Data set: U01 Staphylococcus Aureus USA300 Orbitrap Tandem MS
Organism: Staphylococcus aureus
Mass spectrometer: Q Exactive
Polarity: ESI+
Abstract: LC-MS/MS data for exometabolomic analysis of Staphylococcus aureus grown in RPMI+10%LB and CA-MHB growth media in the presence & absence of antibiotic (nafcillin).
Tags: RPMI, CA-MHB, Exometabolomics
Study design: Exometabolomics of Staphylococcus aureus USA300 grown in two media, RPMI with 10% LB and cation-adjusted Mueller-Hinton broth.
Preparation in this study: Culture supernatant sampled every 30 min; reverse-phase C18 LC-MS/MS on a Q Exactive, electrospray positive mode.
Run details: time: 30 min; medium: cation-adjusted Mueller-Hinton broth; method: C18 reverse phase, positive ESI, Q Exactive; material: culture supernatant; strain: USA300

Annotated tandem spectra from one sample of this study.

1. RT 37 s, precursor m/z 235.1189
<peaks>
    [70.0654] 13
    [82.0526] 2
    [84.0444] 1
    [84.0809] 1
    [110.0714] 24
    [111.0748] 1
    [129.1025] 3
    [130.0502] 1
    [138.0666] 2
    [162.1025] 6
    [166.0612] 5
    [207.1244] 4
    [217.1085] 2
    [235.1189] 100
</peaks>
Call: Level 2: Cyclo(his-pro) | C11H14N4O2 | [M+H]+ | O=C1NC(Cc2cnc[nH]2)C(=O)N2CCCC12.
Peaks:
- 70.0654 C4H8N+
- 110.0714 C5H8N3+
- 138.0666 C6H8N3O+
- 162.1025 C9H12N3+
- 166.0612 C7H8N3O2+
- 207.1244 C10H15N4O+
- 217.1085 C11H13N4O+
- 235.1189 C11H15N4O2+ (precursor)

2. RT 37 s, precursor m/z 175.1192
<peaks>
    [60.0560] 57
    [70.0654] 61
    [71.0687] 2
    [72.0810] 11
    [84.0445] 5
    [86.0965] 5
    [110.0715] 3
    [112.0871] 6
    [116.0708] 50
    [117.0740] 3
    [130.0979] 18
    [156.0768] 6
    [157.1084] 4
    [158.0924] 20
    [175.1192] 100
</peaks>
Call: Neutral formula C6H14N4O2 ([M+H]+); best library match Arginine, SMILES C(CCC(N)C(=O)O)NC(=N)N. Belongs to Organic acids and derivatives / Carboxylic acids and derivatives.
Peaks:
- 70.0654 C4H8N+
- 72.0810 C4H10N+
- 112.0871 C5H10N3+
- 116.0708 C5H10NO2+
- 130.0979 C5H12N3O+
- 157.1084 C6H13N4O+
- 158.0924 C6H12N3O2+
- 175.1192 C6H15N4O2+ (precursor)

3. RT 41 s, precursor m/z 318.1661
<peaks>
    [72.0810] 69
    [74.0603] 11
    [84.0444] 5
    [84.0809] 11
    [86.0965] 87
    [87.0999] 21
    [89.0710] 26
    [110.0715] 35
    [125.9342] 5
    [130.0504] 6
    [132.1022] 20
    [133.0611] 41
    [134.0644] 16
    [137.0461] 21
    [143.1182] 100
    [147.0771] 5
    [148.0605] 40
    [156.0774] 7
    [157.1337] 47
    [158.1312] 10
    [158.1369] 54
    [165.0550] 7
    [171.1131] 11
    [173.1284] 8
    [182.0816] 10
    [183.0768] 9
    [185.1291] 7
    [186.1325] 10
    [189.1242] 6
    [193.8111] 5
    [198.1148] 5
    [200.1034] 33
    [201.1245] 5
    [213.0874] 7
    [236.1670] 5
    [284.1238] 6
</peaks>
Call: Ion C13H24N3O6+, likely [M+H]+ of C13H23N3O6; structure open. Estimated probability 1.00.
Peaks:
- 72.0810 C4H10N+
- 74.0603 C3H8NO+
- 84.0444 C4H6NO+
- 84.0809 C5H10N+
- 86.0965 C5H12N+
- 89.0710 C3H9N2O+
- 110.0715 C5H8N3+
- 130.0504 C5H8NO3+
- 132.1022 C6H14NO2+
- 133.0611 C4H9N2O3+
- 143.1182 C7H15N2O+
- 147.0771 C5H11N2O3+
- 148.0605 C5H10NO4+
- 156.0774 C6H10N3O2+
- 157.1337 C8H17N2O+
- 165.0550 C9H9O3+
- 171.1131 C8H15N2O2+
- 173.1284 C8H17N2O2+
- 182.0816 C9H12NO3+
- 183.0768 C8H11N2O3+
- 185.1291 C9H17N2O2+
- 189.1242 C8H17N2O3+
- 200.1034 C8H14N3O3+
- 201.1245 C9H17N2O3+
- 213.0874 C9H13N2O4+
- 284.1238 C12H18N3O5+
